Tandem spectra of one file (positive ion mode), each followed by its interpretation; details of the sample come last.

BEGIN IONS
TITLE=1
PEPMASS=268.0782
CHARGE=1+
71.0606 7 C3H7N2+
77.0055 4 C2H5OS+
84.0808 6 C5H10N+
101.0597 16 C5H9O2+
118.0321 28 C4H8NOS+
147.0586 100 C5H11N2OS+
149.0743 20 C5H13N2OS+
151.9834 18 C3H6NO2S2+
168.0654 8
268.0793 39 C8H18N3O3S2+ (precursor)
END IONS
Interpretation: Likely formula C8H17N3O3S2 ([M+H]+, ion C8H18N3O3S2+). (p = 0.93). Observed at 0.5 min.
Ranked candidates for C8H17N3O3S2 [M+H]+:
  NCCC(=O)NCCSSCC(N)C(=O)O (in silico), p=0.21
  none of these, p=0.79

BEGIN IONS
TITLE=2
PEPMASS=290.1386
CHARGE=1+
82.0653 10 C5H8N+
105.0332 19 C7H5O+ benzoyl
119.0493 4 C8H7O+
124.1120 3 C8H14N+
150.0916 8 C9H12NO+
168.1019 100 C9H14NO2+ from *C1CC2CCC(C1C(=O)O)N2C
169.1051 6
272.1290 4
290.1381 65 C16H20NO4+ (precursor)
END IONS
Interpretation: [M+H]+ of Benzoylecgonine (C16H19NO4); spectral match. CN1C2CCC1C(C(=O)O)C(OC(=O)c1ccccc1)C2. Observed at 2.5 min.

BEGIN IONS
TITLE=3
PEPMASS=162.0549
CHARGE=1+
84.9598 11
134.0599 11 C8H8NO+ loss of CO
139.9822 12
144.0441 13 C9H6NO+ loss of H2O
162.0549 100 C9H8NO2+ (precursor)
END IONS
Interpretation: Likely formula C9H7NO2 ([M+H]+, ion C9H8NO2+). (p = 0.95). Observed at 2.0 min.
Ranked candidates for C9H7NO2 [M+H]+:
  Quinoline-4,8-diol, Oc1ccnc2c(O)cccc12, p=0.31
  6H-1,5-benzoxazepin-7-one, O=C1C=CC2=C(C1)N=CC=CO2, p=0.14
  7-hydroxy-1H-quinolin-2-one, O=c1ccc2ccc(O)cc2[nH]1, p=0.06
  none of these, p=0.49

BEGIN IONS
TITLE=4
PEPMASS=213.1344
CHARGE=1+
55.0548 3 C4H7+
70.0655 9 C4H8N+
82.0652 14 C5H8N+
101.0599 3 C5H9O2+
113.0824 6 C4H9N4+
114.0660 8 C4H8N3O+ loss of C5H9NO
194.0941 3
195.1265 10
196.1082 10 C9H14N3O2+ loss of NH3
213.1357 100 C9H17N4O2+ (precursor)
END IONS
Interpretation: The ion is C9H17N4O2+. (p = 0.98). Observed at 0.4 min.

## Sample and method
Sample origin: Rattus norvegicus
Instrument: Q Exactive
This injection: setting: site MI; material: cecum; method: C18 reverse phase, positive mode, Q Exactive; extract: 50% MeOH
Data set: CMI - SEED - Cecum Metabolomics
Tags: rat, cecum, SEED, CMI
